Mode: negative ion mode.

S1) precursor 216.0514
(84.0453, 100) C4H6NO- loss of C4H4O5; (126.0559, 79) C6H8NO2- loss of C2H2O4; (128.0352, 52) C5H6NO3- loss of C3H4O3; (198.0408, 43) C8H8NO5- loss of H2O; (79.9572, 40); (154.0508, 37) C7H8NO3- loss of CH2O3; (72.0452, 28) C3H6NO- loss of C5H4O5; (172.0613, 24) C7H10NO4- loss of CO2; (82.0297, 20) C4H4NO- loss of C4H6O5; (161.0928, 19); (88.0402, 15) C3H6NO2- loss of C5H4O4; (216.0512, 13) C8H10NO6- (precursor); (71.0136, 13) C3H3O2- loss of C5H7NO4; (87.0086, 13) C3H3O3- loss of C5H7NO3; (116.9286, 11); (80.9649, 10); (113.0356, 10); (99.9257, 9); (112.0407, 9) C5H6NO2- loss of C3H4O4; (85.0294, 9) C4H5O2- loss of C4H5NO4; (70.0295, 9) C3H4NO- loss of C5H6O5; (110.0610, 8) C6H8NO- loss of C2H2O5; (74.0245, 8) C2H4NO2- loss of C6H6O4; (59.0134, 8) C2H3O2- loss of C6H7NO4; (199.8506, 7); (72.9928, 7) C2HO3- loss of C6H9NO3; (75.0084, 6) C2H3O3- loss of C6H7NO3; (125.9959, 6)
-> Ion formula C8H10NO6-; adduct and structure open. Likely class: Carboxylic acids and derivatives. Estimated probability 1.00. tR 846 s. Energy setting: 77.

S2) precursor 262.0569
(85.0293, 100) C4H5O2- loss of C5H7NO6; (142.0144, 72) C5H4NO4- loss of C4H8O4; (129.0192, 43) C5H5O4- loss of C4H7NO4; (70.0295, 24) C3H4NO- loss of C6H8O7; (172.0250, 24) C6H6NO5- loss of C3H6O3; (71.0135, 15) C3H3O2- loss of C6H9NO6; (98.0246, 11) C4H4NO2- loss of C5H8O6; (87.0086, 11) C3H3O3- loss of C6H9NO5; (96.0089, 9) C4H2NO2- loss of C5H10O6; (96.0454, 8) C5H6NO- loss of C4H6O7; (111.0452, 8) C6H7O2- loss of C3H5NO6; (80.9650, 8); (128.0350, 7) C5H6NO3- loss of C4H6O5; (144.0302, 6) C5H6NO4- loss of C4H6O4; (82.0298, 6) C4H4NO- loss of C5H8O7; (138.0559, 6) C7H8NO2- loss of C2H4O6; (79.9572, 5); (86.0326, 5); (143.0180, 4); (113.0246, 4) C5H5O3- loss of C4H7NO5; (139.0400, 4) C7H7O3- loss of C2H5NO5; (110.0246, 4) C5H4NO2- loss of C4H8O6; (97.0294, 4) C5H5O2- loss of C4H7NO6; (99.0087, 4); (68.0139, 4); (73.0293, 4); (69.0342, 4); (57.0341, 3)
-> Ion formula C9H12NO8-; adduct and structure open. Estimated probability 0.95. tR 845 s. Energy setting: 77.

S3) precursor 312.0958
(150.0420, 100) C5H4N5O- loss of C6H10O5; (133.0154, 72); (125.0468, 60) C4H5N4O- loss of C7H9NO5; (80.9649, 47); (66.0094, 37); (122.0722, 33) C6H8N3- loss of C5H6N2O6; (149.0343, 24) C5H3N5O-•; (106.0282, 19) C4H2N4-•; (122.0611, 17) C7H8NO- loss of C4H6N4O5; (89.0243, 15) C3H5O3-; (79.9572, 14); (126.0309, 14) C4H4N3O2- loss of C7H10N2O4; (151.0267, 14) C5H3N4O2- loss of C6H11NO4; (268.1042, 13) C10H14N5O4- loss of CO2; (87.0085, 13) C3H3O3-; (108.0205, 12) C4H2N3O-; (190.0735, 12) C8H8N5O- loss of C3H6O5; (59.0134, 11) C2H3O2-; (71.0136, 10) C3H3O2-; (176.0578, 10) C7H6N5O- loss of C4H8O5; (82.0409, 10) C3H4N3-; (85.0292, 10) C4H5O2-; (294.0843, 9) C11H12N5O5- loss of H2O; (61.9879, 9); (154.0621, 9) C6H8N3O2- loss of C5H6N2O4; (96.0088, 8) C4H2NO2-; (108.0458, 8) C6H6NO-; (145.0981, 8)
-> Ion C11H14N5O6-, likely [M-H]- of C11H15N5O6; structure open. Estimated probability 0.95. tR 839 s. Energy setting: 77.

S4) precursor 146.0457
(85.0294, 100) C4H5O2- loss of CH3NO2; (102.0559, 28) C4H8NO2- loss of CO2; (146.0457, 10) C5H8NO4- (precursor); (128.0352, 7) C5H6NO3- loss of H2O; (86.0327, 6)
-> Ion C5H8NO4-, likely [M-H]- of C5H9NO4; structure open. Estimated probability 0.89. tR 852 s. Energy setting: 77.
Possible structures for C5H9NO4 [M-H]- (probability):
- 0.11 3-Aminopentanedioic acid, NC(CC(=O)O)CC(=O)O
- 0.05 threo-beta-Methylaspartic acid, CC(C(=O)O)C(N)C(=O)O
- 0.84 other

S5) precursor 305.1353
(217.1192, 100) C9H17N2O4- loss of C3H4O3; (89.0243, 46) C3H5O3-; (145.0981, 43) C6H13N2O2- loss of C6H8O5; (139.0399, 42) C7H7O3- loss of C5H14N2O4; (87.0086, 37) C3H3O3-; (171.1138, 35) C8H15N2O2- loss of C4H6O5; (215.1036, 34) C9H15N2O4- loss of C3H6O3; (233.1138, 33) C9H17N2O5- loss of C3H4O2; (71.0135, 28) C3H3O2-; (88.0403, 26) C3H6NO2-; (167.0350, 21) C8H7O4- loss of C4H14N2O3; (85.0293, 20) C4H5O2-; (75.0085, 17) C2H3O3-; (125.0243, 16) C6H5O3- loss of C6H16N2O4; (173.0929, 15) C7H13N2O3- loss of C5H8O4; (128.0714, 13) C6H10NO2- loss of C6H11NO5; (99.0450, 13) C5H7O2-; (72.9928, 13) C2HO3-; (127.0874, 13) C6H11N2O- loss of C6H10O6; (129.0192, 12) C5H5O4- loss of C7H16N2O3; (218.1228, 10); (73.0293, 10) C3H5O2-; (59.0134, 9) C2H3O2-; (226.0721, 9) C10H12NO5- loss of C2H9NO2; (113.0244, 9) C5H5O3- loss of C7H16N2O4; (197.0457, 9) C9H9O5- loss of C3H12N2O2; (109.0293, 8) C6H5O2- loss of C6H16N2O5; (111.0451, 8) C6H7O2- loss of C6H14N2O5
-> Ion C12H21N2O7-, likely [M-H]- of C12H22N2O7; structure open. Estimated probability 0.78. tR 838 s. Energy setting: 77.

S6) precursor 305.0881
(139.0399, 100) C7H7O3- loss of C5H10O6; (167.0348, 53) C8H7O4- loss of C4H10O5; (75.0085, 48) C2H3O3-; (71.0136, 47) C3H3O2-; (85.0294, 39) C4H5O2-; (87.0086, 36) C3H3O3-; (99.0450, 35) C5H7O2-; (125.0243, 34) C6H5O3- loss of C6H12O6; (107.0613, 33); (59.0135, 27) C2H3O2-; (73.0292, 24) C3H5O2-; (129.0192, 23) C5H5O4- loss of C7H12O5; (305.0874, 22) C12H17O9- (precursor); (72.9928, 19) C2HO3-; (111.0450, 18) C6H7O2- loss of C6H10O7; (89.0243, 16) C3H5O3-; (137.0242, 16) C7H5O3- loss of C5H12O6; (138.0559, 16); (113.0243, 15) C5H5O3- loss of C7H12O6; (97.0293, 15) C5H5O2-; (173.0927, 14); (197.0454, 14) C9H9O5- loss of C3H8O4; (217.1192, 14); (144.0299, 13); (101.0243, 13) C4H5O3-; (155.0350, 13) C7H7O4- loss of C5H10O5; (79.9572, 13); (197.0930, 13)
-> Tentative composition C12H17O9-. Another ion of the same compound would help confirm this. Estimated probability 0.74. tR 852 s. Energy setting: 77.

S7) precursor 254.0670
(124.0403, 100) C6H6NO2- loss of C5H6O4; (94.0297, 73) C5H4NO- loss of C6H8O5; (66.0346, 26) C4H4N- loss of C7H8O6; (125.0438, 7); (95.0330, 4)
-> Ion C11H12NO6-, likely [M-H]- of C11H13NO6; structure open. Estimated probability 0.96. tR 845 s. Energy setting: 77.
Possible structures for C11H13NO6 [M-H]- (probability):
- 0.19 O=Cc1ccc(CO)n1C(CCC(=O)O)C(=O)O (in silico)
- 0.03 2-(3-hydroxy-2-methyl-4-oxo-1-pyridinyl)pentanedioic acid, Cc1c(O)c(=O)ccn1C(CCC(=O)O)C(=O)O
- 0.78 other

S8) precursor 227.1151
(112.0515, 100) C4H6N3O- loss of C5H9NO2; (209.1042, 15) C9H13N4O2- loss of H2O; (80.9649, 12); (67.0298, 12) C3H3N2- loss of C6H12N2O3; (131.0824, 9) C5H11N2O2- loss of C4H4N2O; (155.0825, 7) C7H11N2O2- loss of C2H4N2O; (227.1161, 6) C9H15N4O3- (precursor); (79.9572, 6); (127.0876, 5) C6H11N2O- loss of C3H4N2O2; (113.0550, 5); (181.1096, 4); (183.1242, 4); (165.1030, 4); (154.0623, 3)
-> Level 4: C9H16N4O3 | [M-H]-. tR 856 s. Energy setting: 77.

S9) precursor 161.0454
(99.0450, 100) C5H7O2- loss of CH2O3; (79.9572, 88); (57.0342, 78) C3H5O- loss of C3H4O4; (101.0243, 52) C4H5O3- loss of C2H4O2; (71.0135, 40) C3H3O2- loss of C3H6O3; (59.0135, 37) C2H3O2- loss of C4H6O3; (85.0294, 28) C4H5O2- loss of C2H4O3; (161.0453, 17) C6H9O5- (precursor); (87.0088, 17) C3H3O3- loss of C3H6O2; (88.0403, 16); (60.9928, 15) CHO3- loss of C5H8O2; (73.0292, 15) C3H5O2- loss of C3H4O3; (118.0410, 15); (80.9650, 13); (143.0352, 13) C6H7O4- loss of H2O; (71.0499, 12) C4H7O- loss of C2H2O4; (95.0138, 8) C5H3O2- loss of CH6O3; (72.9694, 7); (113.0242, 7) C5H5O3- loss of CH4O2; (100.0484, 6); (89.0244, 6) C3H5O3- loss of C3H4O2; (83.0139, 5) C4H3O2- loss of C2H6O3; (72.9927, 5) C2HO3- loss of C4H8O2; (131.0353, 4) C5H7O4- loss of CH2O; (115.9207, 4); (115.0399, 3); (94.9643, 3); (58.0374, 3)
-> Ion formula C6H9O5-; adduct and structure open. Another ion of the same compound would help confirm this. Estimated probability 0.93. tR 859 s. Energy setting: 77.

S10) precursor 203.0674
(88.0403, 100) C3H6NO2- loss of C4H5NO3; (125.0355, 85) C5H5N2O2- loss of C2H6O3; (131.0460, 53) C4H7N2O3- loss of C3H4O2; (86.0246, 50) C3H4NO2- loss of C4H7NO3; (87.0086, 49) C3H3O3- loss of C4H8N2O2; (114.0194, 47) C4H4NO3- loss of C3H7NO2; (113.0354, 43) C4H5N2O2- loss of C3H6O3; (185.0569, 40) C7H9N2O4- loss of H2O; (95.0250, 29) C4H3N2O- loss of C3H8O4; (71.0136, 29) C3H3O2- loss of C4H8N2O3; (59.0134, 28) C2H3O2- loss of C5H8N2O3; (73.0405, 24) C2H5N2O- loss of C5H6O4; (85.0291, 23) C4H5O2- loss of C3H6N2O3; (79.9572, 21); (70.0295, 19) C3H4NO- loss of C4H7NO4; (99.0088, 19) C4H3O3- loss of C3H8N2O2; (130.0508, 19) C5H8NO3- loss of C2H3NO2; (100.0403, 16) C4H6NO2- loss of C3H5NO3; (123.0200, 16) C5H3N2O2- loss of C2H8O3; (96.0089, 15) C4H2NO2- loss of C3H9NO3; (72.9930, 15) C2HO3- loss of C5H10N2O2; (82.0299, 14) C4H4NO- loss of C3H7NO4; (137.0355, 14) C6H5N2O2- loss of CH6O3; (80.9649, 13); (140.0826, 11); (72.0088, 11) C2H2NO2- loss of C5H9NO3; (97.0658, 10) C6H9O- loss of CH2N2O4; (98.0247, 10) C4H4NO2- loss of C3H7NO3
-> Ion C7H11N2O5-, likely [M-H]- of C7H12N2O5; structure open. Estimated probability 0.95. tR 856 s. Energy setting: 77.

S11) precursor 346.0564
(78.9588, 100) O3P-; (96.9695, 18) H2O4P-; (134.0471, 11) C5H4N5-; (80.9650, 4); (71.0135, 3)
-> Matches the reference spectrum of adenosine 5'-monophosphate. Formula C10H14N5O7P, ion [M-H]-, structure Nc1ncnc2c1ncn2C1OC(COP(=O)(O)O)C(O)C1O. The isomer 3'-AMP (Nc1ncnc2c1ncn2C1OC(CO)C(OP(=O)(O)O)C1O) fits about as well. Belongs to Purine nucleotides. tR 831 s. Energy setting: 77.

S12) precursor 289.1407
(201.1244, 100) C9H17N2O3- loss of C3H4O3; (128.0352, 41) C5H6NO3- loss of C7H15NO3; (79.9571, 37); (72.9929, 33) C2HO3-; (80.9650, 32); (124.0403, 29) C6H6NO2- loss of C6H15NO4; (71.0135, 28) C3H3O2-; (87.0087, 27) C3H3O3-; (126.0559, 27) C6H8NO2- loss of C6H13NO4; (102.0560, 27) C4H8NO2- loss of C8H13NO4; (289.1400, 26) C12H21N2O6- (precursor); (184.0976, 19) C9H14NO3- loss of C3H7NO3; (99.9256, 18); (57.0341, 18) C3H5O-; (88.0404, 16) C3H6NO2-; (94.0295, 14) C5H4NO- loss of C7H17NO5; (59.0135, 14) C2H3O2-; (115.9208, 13); (253.1189, 13) C12H17N2O4- loss of 2 H2O; (173.0928, 12) C7H13N2O3- loss of C5H8O3; (116.9284, 12); (164.0717, 12) C9H10NO2- loss of C3H11NO4; (85.0293, 12) C4H5O2-; (145.0980, 12) C6H13N2O2- loss of C6H8O4; (159.0534, 12); (160.0615, 12) C6H10NO4- loss of C6H11NO2; (157.0982, 11) C7H13N2O2- loss of C5H8O4; (202.1275, 11)
-> Ion formula C12H21N2O6-; adduct and structure open. Estimated probability 0.95. tR 830 s. Energy setting: 77.

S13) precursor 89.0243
(89.0243, 100) C3H5O3- (precursor); (59.0134, 69) C2H3O2- loss of CH2O; (71.0135, 38) C3H3O2- loss of H2O; (72.9928, 22) C2HO3- loss of CH4; (66.0765, 7); (65.9767, 6); (61.9838, 6); (58.0054, 6)
-> Ion formula C3H5O3-; adduct and structure open. Likely class: Organooxygen compounds. Estimated probability 1.00. tR 844 s. Energy setting: 77.

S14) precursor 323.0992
(71.0135, 100) C3H3O2-; (80.9650, 47); (101.0243, 45) C4H5O3-; (85.0294, 43) C4H5O2-; (59.0135, 41) C2H3O2-; (113.0244, 35) C5H5O3-; (89.0244, 33) C3H5O3-; (87.0086, 29) C3H3O3-; (79.9571, 25); (73.0292, 22) C3H5O2-; (124.0401, 17); (139.0399, 16) C7H7O3- loss of C5H12O7; (126.0560, 15); (97.0293, 15) C5H5O2-; (125.0248, 15) C6H5O3- loss of C6H14O7; (150.0560, 13); (72.9929, 13) C2HO3-; (88.0403, 12); (94.0296, 12); (323.0964, 11) C12H19O10- (precursor); (74.0245, 11); (143.0350, 10) C6H7O4- loss of C6H12O6; (99.0450, 10) C5H7O2-; (96.0453, 9); (108.0453, 9); (161.0458, 9) C6H9O5- loss of C6H10O5; (75.0084, 9) C2H3O3-; (69.0342, 8) C4H5O-
-> Ion C12H19O10-, likely [M-H]- of C12H20O10; structure open. Likely class: Organooxygen compounds. Estimated probability 0.96. tR 843 s. Energy setting: 77.

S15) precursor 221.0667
(101.0243, 100) C4H5O3- loss of C4H8O4; (85.0294, 83) C4H5O2- loss of C4H8O5; (221.0664, 76) C8H13O7- (precursor); (93.0457, 62); (59.0134, 56) C2H3O2- loss of C6H10O5; (79.9572, 55); (83.0500, 47) C5H7O- loss of C3H6O6; (80.9650, 47); (71.0135, 46) C3H3O2- loss of C5H10O5; (111.0451, 37) C6H7O2- loss of C2H6O5; (94.0660, 37); (178.0871, 30); (87.0451, 27) C4H7O2- loss of C4H6O5; (81.0345, 25) C5H5O- loss of C3H8O6; (118.0512, 25); (156.0665, 22); (69.0343, 22) C4H5O- loss of C4H8O6; (73.0292, 21) C3H5O2- loss of C5H8O5; (130.0509, 20); (204.0878, 19); (135.0121, 19); (123.0449, 17) C7H7O2- loss of CH6O5; (131.0350, 17) C5H7O4- loss of C3H6O3; (122.0372, 14) C7H6O2-•; (133.0294, 14); (89.0242, 14) C3H5O3- loss of C5H8O4; (72.9927, 13) C2HO3- loss of C6H12O4; (57.0341, 11) C3H5O- loss of C5H8O6
-> Ion C8H13O7-, likely [M-H]- of C8H14O7; structure open. Estimated probability 0.95. tR 834 s. Energy setting: 77.

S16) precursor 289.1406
(201.1243, 100) C9H17N2O3- loss of C3H4O3; (131.0824, 43) C5H11N2O2- loss of C7H10O4; (289.1402, 29) C12H21N2O6- (precursor); (72.9928, 28) C2HO3-; (184.0976, 24) C9H14NO3- loss of C3H7NO3; (124.0404, 23) C6H6NO2- loss of C6H15NO4; (87.0087, 23) C3H3O3-; (71.0136, 20) C3H3O2-; (126.0560, 19) C6H8NO2- loss of C6H13NO4; (94.0297, 18) C5H4NO- loss of C7H17NO5; (253.1190, 16) C12H17N2O4- loss of 2 H2O; (99.9258, 16); (88.0403, 15) C3H6NO2-; (128.0352, 14) C5H6NO3- loss of C7H15NO3; (160.0615, 14) C6H10NO4- loss of C6H11NO2; (57.0342, 14) C3H5O-; (116.9285, 12); (80.9649, 12); (202.1275, 11); (79.9572, 11); (157.0981, 10) C7H13N2O2- loss of C5H8O4; (115.9205, 9); (159.0540, 9); (59.0135, 8) C2H3O2-; (128.0717, 8) C6H10NO2- loss of C6H11NO4; (84.0453, 8) C4H6NO-; (228.1245, 8) C11H18NO4- loss of CH3NO2; (70.0295, 7) C3H4NO-
-> Ion formula C12H21N2O6-; adduct and structure open. Estimated probability 0.95. tR 845 s. Energy setting: 77.

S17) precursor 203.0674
(125.0355, 100) C5H5N2O2- loss of C2H6O3; (88.0403, 58) C3H6NO2- loss of C4H5NO3; (185.0569, 57) C7H9N2O4- loss of H2O; (86.0246, 42) C3H4NO2- loss of C4H7NO3; (87.0086, 41) C3H3O3- loss of C4H8N2O2; (114.0194, 26) C4H4NO3- loss of C3H7NO2; (95.0249, 25) C4H3N2O- loss of C3H8O4; (100.0403, 25) C4H6NO2- loss of C3H5NO3; (59.0135, 22) C2H3O2- loss of C5H8N2O3; (132.0452, 21); (71.0136, 19) C3H3O2- loss of C4H8N2O3; (113.0355, 17) C4H5N2O2- loss of C3H6O3; (123.0202, 15) C5H3N2O2- loss of C2H8O3; (82.0296, 15) C4H4NO- loss of C3H7NO4; (70.0297, 15) C3H4NO- loss of C4H7NO4; (131.0462, 14) C4H7N2O3- loss of C3H4O2; (137.0359, 14) C6H5N2O2- loss of CH6O3; (79.9572, 14); (144.0302, 11) C5H6NO4- loss of C2H5NO; (80.9649, 10); (85.0292, 10) C4H5O2- loss of C3H6N2O3; (98.0247, 10) C4H4NO2- loss of C3H7NO3; (72.9927, 8) C2HO3- loss of C5H10N2O2; (58.0294, 7) C2H4NO- loss of C5H7NO4; (186.0593, 7); (126.0388, 7); (73.0404, 7) C2H5N2O- loss of C5H6O4; (97.0654, 6) C6H9O- loss of CH2N2O4
-> Ion C7H11N2O5-, likely [M-H]- of C7H12N2O5; structure open. Estimated probability 0.96. tR 842 s. Energy setting: 77.

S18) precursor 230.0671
(87.0086, 100) C3H3O3- loss of C6H9NO3; (115.0875, 60); (114.0559, 53) C5H8NO2- loss of C4H4O4; (114.0017, 38); (84.0454, 27) C4H6NO- loss of C5H6O5; (142.0332, 25); (71.0135, 23) C3H3O2- loss of C6H9NO4; (115.0037, 18); (187.1086, 17); (88.0403, 16) C3H6NO2- loss of C6H6O4; (97.0658, 16) C6H9O- loss of C3H3NO5; (108.0454, 15) C6H6NO- loss of C3H6O5; (79.9572, 14); (96.0454, 14) C5H6NO- loss of C4H6O5; (98.0608, 12) C5H8NO- loss of C4H4O5; (83.0500, 11) C5H7O- loss of C4H5NO5; (59.0134, 10) C2H3O2- loss of C7H9NO4; (80.9651, 10); (116.0715, 9) C5H10NO2- loss of C4H2O4; (145.0981, 9); (72.9927, 9) C2HO3- loss of C7H11NO3; (124.0767, 9) C7H10NO- loss of C2H2O5; (168.0661, 9) C8H10NO3- loss of CH2O3; (96.9599, 9); (139.0405, 9) C7H7O3- loss of C2H5NO3; (85.0295, 8) C4H5O2- loss of C5H7NO4; (168.0285, 7); (82.0297, 7) C4H4NO- loss of C5H8O5
-> Ion C9H12NO6-, likely [M-H]- of C9H13NO6; structure open. Likely class: Carboxylic acids and derivatives. Estimated probability 0.96. tR 849 s. Energy setting: 77.

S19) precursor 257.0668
(95.0501, 100) C6H7O- loss of C5H6O6; (153.0556, 75) C8H9O3- loss of C3H4O4; (87.0087, 62) C3H3O3- loss of C8H10O4; (197.0454, 59) C9H9O5- loss of C2H4O2; (110.0246, 51); (59.0135, 41) C2H3O2- loss of C9H10O5; (157.0505, 38) C7H9O4- loss of C4H4O3; (85.0294, 32) C4H5O2- loss of C7H8O5; (111.0451, 32) C6H7O2- loss of C5H6O5; (195.0660, 32) C10H11O4- loss of CH2O3; (179.0349, 28) C9H7O4- loss of C2H6O3; (151.0764, 28) C9H11O2- loss of C2H2O5; (109.0657, 26) C7H9O- loss of C4H4O6; (123.0449, 25) C7H7O2- loss of C4H6O5; (69.0343, 24) C4H5O- loss of C7H8O6; (99.0451, 20) C5H7O2- loss of C6H6O5; (125.0243, 19) C6H5O3- loss of C5H8O4; (113.0607, 18) C6H9O2- loss of C5H4O5; (154.0615, 18); (257.0661, 18) C11H13O7- (precursor); (135.0451, 17) C8H7O2- loss of C3H6O5; (151.0397, 15) C8H7O3- loss of C3H6O4; (239.0558, 14) C11H11O6- loss of H2O; (125.0609, 13) C7H9O2- loss of C4H4O5; (137.0242, 12) C7H5O3- loss of C4H8O4; (139.0402, 12) C7H7O3- loss of C4H6O4; (123.0088, 12); (95.0138, 12) C5H3O2- loss of C6H10O5
-> Ion formula C11H13O7-; adduct and structure open. Estimated probability 1.00. tR 852 s. Energy setting: 77.

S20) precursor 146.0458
(85.0293, 100) C4H5O2- loss of CH3NO2; (102.0559, 11) C4H8NO2- loss of CO2; (146.0459, 7) C5H8NO4- (precursor); (86.0326, 5); (56.9954, 4)
-> Ion formula C5H8NO4-; adduct and structure open. Estimated probability 1.00. tR 844 s. Energy setting: 77.

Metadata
Organism listed for the study: Mus musculus
MS platform: Thermo Q Exactive Orbitrap
Run details: chromatography: HILIC; Merck SeQuant ZIC-pHILIC (150 x 2.1mm,5um); material: Feces
Project: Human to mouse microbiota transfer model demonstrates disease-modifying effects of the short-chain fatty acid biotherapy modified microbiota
